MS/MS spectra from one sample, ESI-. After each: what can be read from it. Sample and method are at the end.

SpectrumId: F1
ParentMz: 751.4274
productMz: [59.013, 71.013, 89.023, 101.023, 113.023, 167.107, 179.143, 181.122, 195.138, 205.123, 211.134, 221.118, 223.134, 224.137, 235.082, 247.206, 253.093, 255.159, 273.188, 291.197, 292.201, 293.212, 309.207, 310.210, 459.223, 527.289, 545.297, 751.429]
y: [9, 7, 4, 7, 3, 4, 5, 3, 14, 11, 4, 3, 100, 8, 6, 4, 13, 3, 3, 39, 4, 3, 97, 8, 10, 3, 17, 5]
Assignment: Unassigned. Collision energy 27.5.

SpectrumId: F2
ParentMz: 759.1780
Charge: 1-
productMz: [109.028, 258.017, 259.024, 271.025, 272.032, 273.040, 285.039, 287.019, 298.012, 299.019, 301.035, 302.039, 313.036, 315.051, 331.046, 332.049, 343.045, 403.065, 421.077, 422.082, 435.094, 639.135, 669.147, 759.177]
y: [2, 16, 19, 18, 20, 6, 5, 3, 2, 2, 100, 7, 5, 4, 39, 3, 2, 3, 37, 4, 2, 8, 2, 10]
label: [null, null, "C13H7O6-", null, "C14H8O6-•", null, null, null, null, null, "C15H9O7-", null, "C16H9O7-", "C16H11O7-", "C16H11O8-", null, "C17H11O8-", null, "C19H17O11-", null, null, "C31H27O15-", "C32H29O16- loss of C3H6O3", "precursor"]
Assignment: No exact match. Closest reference: Neomangiferin, O=c1c2cc(OC3OC(CO)C(O)C(O)C3O)c(O)cc2oc2cc(O)c(C3OC(CO)C(O)C(O)C3O)c(O)c12 ([M-H]- 583.1305), shifted by +176.0473 (+C10H8O3). That gives C35H36O19 ([M-H]-). The scaffold is a hypothesis. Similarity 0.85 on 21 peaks. Collision energy 27.5.

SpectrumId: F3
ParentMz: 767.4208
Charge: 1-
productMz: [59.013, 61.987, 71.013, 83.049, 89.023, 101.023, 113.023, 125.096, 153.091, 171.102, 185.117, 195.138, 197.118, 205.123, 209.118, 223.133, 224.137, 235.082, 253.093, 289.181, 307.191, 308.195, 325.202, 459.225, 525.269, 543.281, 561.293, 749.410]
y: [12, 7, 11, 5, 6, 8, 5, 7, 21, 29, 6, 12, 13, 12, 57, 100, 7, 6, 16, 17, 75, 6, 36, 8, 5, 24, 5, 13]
label: [null, null, null, null, null, null, null, null, null, null, null, "C12H19O2-", "C11H17O3-", "C13H17O2-", "C12H17O3-", "C13H19O3-", null, "C9H15O7-", "C9H17O8-", "C18H25O3-", "C18H27O4-", null, "C18H29O5-", "C22H35O10-", null, "C27H43O11-", "C27H45O12-", "C40H61O13- loss of H2O"]
Assignment: Ion formula C40H63O14-; adduct and structure open. Collision energy 27.5.

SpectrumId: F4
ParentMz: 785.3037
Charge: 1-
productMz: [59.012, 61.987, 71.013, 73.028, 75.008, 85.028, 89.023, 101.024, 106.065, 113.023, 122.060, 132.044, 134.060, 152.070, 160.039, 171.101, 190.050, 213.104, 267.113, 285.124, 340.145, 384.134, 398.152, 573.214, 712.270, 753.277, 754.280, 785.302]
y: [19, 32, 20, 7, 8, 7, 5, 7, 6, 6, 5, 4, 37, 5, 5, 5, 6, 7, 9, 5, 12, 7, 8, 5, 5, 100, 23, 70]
label: [null, null, null, null, null, null, null, null, null, null, null, null, "C6H6N4-•", null, null, null, null, "C13H13N2O-", "C16H15N2O2-", null, "C22H18N3O-", null, "C24H20N3O3-", null, null, "C40H41N4O11- loss of CH4O", null, "precursor"]
Assignment: Ion formula C41H45N4O12-; adduct and structure open. Collision energy 27.5.

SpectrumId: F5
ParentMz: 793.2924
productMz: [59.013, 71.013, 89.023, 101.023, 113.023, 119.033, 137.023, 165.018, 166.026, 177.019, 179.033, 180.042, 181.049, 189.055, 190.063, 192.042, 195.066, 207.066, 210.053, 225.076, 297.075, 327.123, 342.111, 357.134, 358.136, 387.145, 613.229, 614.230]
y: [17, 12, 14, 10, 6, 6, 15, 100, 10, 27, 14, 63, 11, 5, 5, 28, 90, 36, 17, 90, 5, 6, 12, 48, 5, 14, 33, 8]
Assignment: Unknown. Collision energy 27.5.

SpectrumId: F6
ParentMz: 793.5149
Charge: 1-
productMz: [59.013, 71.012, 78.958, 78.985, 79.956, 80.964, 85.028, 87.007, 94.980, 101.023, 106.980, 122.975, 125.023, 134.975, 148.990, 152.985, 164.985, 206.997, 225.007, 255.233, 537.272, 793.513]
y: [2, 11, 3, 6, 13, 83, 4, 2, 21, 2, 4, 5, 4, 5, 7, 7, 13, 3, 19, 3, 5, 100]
label: [null, null, null, null, null, null, null, null, null, null, null, null, null, null, null, null, null, null, "C6H9O7S-", "C16H31O2-", null, "precursor"]
Assignment: Level 3: SQDG 32:0 | C41H78O12S | [M-H]-. Collision energy 27.5.

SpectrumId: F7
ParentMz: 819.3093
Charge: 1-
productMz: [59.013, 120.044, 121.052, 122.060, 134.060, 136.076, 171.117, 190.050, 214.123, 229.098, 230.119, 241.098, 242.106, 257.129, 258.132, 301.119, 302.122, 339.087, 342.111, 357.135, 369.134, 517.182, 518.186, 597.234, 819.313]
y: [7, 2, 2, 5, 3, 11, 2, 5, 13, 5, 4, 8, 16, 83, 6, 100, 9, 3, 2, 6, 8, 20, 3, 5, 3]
label: [null, null, null, null, null, "C6H8N4-•", null, null, "C14H16NO-", "C13H13N2O2-", "C14H16NO2-", "C14H13N2O2-", "C14H14N2O2-•", "C15H17N2O2-", null, "C16H17N2O4-", null, null, null, "C20H21O6-", null, "C25H29N2O10-", null, "C32H37O11-", "precursor"]
Assignment: Ion formula C41H47N4O14-; adduct and structure open. Likely class: Tetrapyrroles and derivatives. Collision energy 27.5.

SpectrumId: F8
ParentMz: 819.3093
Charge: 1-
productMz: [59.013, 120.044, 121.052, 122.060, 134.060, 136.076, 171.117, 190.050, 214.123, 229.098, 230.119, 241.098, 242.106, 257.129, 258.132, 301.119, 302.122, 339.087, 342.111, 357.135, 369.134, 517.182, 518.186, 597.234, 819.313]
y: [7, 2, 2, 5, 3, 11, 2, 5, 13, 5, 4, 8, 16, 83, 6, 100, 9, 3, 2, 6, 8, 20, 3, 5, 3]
label: [null, null, null, null, null, "C6H8N4-•", null, null, "C14H16NO-", "C13H13N2O2-", "C14H16NO2-", "C14H13N2O2-", "C14H14N2O2-•", "C15H17N2O2-", null, "C16H17N2O4-", null, null, null, "C20H21O6-", null, "C25H29N2O10-", null, "C32H37O11-", "precursor"]
Assignment: Ion formula C41H47N4O14-; adduct and structure open. Likely class: Tetrapyrroles and derivatives. Collision energy 27.5.

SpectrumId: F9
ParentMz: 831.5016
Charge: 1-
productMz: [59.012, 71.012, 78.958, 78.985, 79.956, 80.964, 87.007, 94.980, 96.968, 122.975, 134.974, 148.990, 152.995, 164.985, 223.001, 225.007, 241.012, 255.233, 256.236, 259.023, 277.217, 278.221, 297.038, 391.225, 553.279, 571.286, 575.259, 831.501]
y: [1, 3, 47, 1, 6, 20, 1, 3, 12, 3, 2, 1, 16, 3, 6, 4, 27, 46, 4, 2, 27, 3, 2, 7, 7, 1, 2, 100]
label: [null, null, null, null, null, null, null, null, null, null, null, null, "C3H6O5P-", null, "C6H8O7P-", null, "C6H10O8P-", "C16H31O2-", null, "C6H12O9P-", "C18H29O2-", null, null, "C19H36O6P-", "C25H46O11P-", null, null, "precursor"]
Assignment: Head-group and chain ions give phosphatidylinositol: PI 16:0_18:3, C43H77O13P, [M-H]-. Collision energy 27.5.

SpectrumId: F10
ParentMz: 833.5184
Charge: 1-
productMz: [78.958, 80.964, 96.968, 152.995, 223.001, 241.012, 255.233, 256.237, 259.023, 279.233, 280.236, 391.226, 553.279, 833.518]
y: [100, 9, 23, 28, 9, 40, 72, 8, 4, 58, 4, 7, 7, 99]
label: [null, null, null, null, "C6H8O7P-", "C6H10O8P-", "C16H31O2-", null, null, "C18H31O2-", null, "C19H36O6P-", "C25H46O11P-", "precursor"]
Assignment: [M-H]- of PI 16:0_18:2, C43H79O13P (rule-based lipid annotation). Chain lengths come from the fragments; sn-positions and double-bond positions are open. Collision energy 27.5.

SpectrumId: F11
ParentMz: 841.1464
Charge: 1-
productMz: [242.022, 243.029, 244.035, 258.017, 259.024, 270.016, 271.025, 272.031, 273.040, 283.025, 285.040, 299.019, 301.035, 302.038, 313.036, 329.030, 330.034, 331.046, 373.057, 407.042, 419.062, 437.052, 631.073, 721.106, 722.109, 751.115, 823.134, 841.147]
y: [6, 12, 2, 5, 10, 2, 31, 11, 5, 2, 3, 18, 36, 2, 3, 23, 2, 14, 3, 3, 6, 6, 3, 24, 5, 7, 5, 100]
label: [null, null, null, null, null, null, null, null, null, null, null, null, "C15H9O7-", null, "C16H9O7-", "C16H9O8-", null, "C16H11O8-", "C18H13O9-", "C21H11O9-", "C19H15O11-", "C22H13O10-", "C31H19O15-", "C34H25O18-", null, "C35H27O19- loss of C3H6O3", null, "precursor"]
Assignment: Likely formula C38H34O22 ([M-H]-, ion C38H33O22-). Likely class: Benzopyrans. Collision energy 27.5.

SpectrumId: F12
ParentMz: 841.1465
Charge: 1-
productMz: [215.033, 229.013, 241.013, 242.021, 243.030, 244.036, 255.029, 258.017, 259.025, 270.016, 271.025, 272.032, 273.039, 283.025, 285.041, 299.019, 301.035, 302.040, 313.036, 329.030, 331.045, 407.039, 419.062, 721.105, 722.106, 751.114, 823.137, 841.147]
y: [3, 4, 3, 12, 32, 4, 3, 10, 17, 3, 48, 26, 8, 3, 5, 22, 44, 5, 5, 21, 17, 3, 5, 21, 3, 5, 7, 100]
label: [null, null, null, null, "C13H7O5-", null, null, null, "C13H7O6-", null, null, null, null, null, "C15H9O6-", null, "C15H9O7-", null, "C16H9O7-", "C16H9O8-", null, null, "C19H15O11-", "C34H25O18-", null, null, "C38H31O21- loss of H2O", "precursor"]
Assignment: Likely formula C38H34O22 ([M-H]-, ion C38H33O22-). Likely class: Benzopyrans. Collision energy 27.5.

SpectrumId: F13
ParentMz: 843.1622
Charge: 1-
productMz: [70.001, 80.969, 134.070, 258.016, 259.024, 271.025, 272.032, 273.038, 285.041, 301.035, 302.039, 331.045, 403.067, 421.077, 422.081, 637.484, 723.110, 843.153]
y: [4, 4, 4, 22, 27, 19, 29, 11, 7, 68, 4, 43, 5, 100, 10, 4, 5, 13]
label: [null, null, null, null, null, null, "C14H8O6-•", null, "C15H9O6-", "C15H9O7-", null, "C16H11O8-", "C19H15O10-", "C19H17O11-", null, null, null, null]
Assignment: Ion formula C38H35O22-; adduct and structure open. Likely class: Benzopyrans. Collision energy 27.5.

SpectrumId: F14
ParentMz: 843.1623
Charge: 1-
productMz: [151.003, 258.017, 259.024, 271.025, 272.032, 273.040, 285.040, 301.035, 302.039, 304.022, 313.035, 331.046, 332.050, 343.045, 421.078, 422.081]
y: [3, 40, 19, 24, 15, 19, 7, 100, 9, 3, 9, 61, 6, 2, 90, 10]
label: [null, null, "C13H7O6-", null, "C14H8O6-•", "C14H9O6-", "C15H9O6-", "C15H9O7-", null, null, "C16H9O7-", "C16H11O8-", null, null, "C19H17O11-", null]
Assignment: Ion formula C38H35O22-; adduct and structure open. Likely class: Benzopyrans. Collision energy 27.5.

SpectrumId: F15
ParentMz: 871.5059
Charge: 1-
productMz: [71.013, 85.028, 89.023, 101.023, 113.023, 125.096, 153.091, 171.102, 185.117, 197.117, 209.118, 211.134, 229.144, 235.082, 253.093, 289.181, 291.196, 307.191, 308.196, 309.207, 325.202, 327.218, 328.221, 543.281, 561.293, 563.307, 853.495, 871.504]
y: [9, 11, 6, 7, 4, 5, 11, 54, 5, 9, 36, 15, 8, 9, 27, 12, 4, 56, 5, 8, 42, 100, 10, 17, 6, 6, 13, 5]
label: [null, null, null, null, null, null, null, null, null, null, "C12H17O3-", "C12H19O3-", null, "C9H15O7-", "C9H17O8-", "C18H25O3-", "C18H27O3-", "C18H27O4-", null, null, "C18H29O5-", "C18H31O5-", null, "C27H43O11-", "C27H45O12-", "C27H47O12-", "C45H73O15- loss of H2O", "precursor"]
Assignment: Ion formula C45H75O16-; adduct and structure open. Collision energy 27.5.

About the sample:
Source given for the study: Bombax ceiba
Instrument: Q Exactive
Data set: Reference metabolome of Bombax ceiba, several tissues, redundant spectra removed
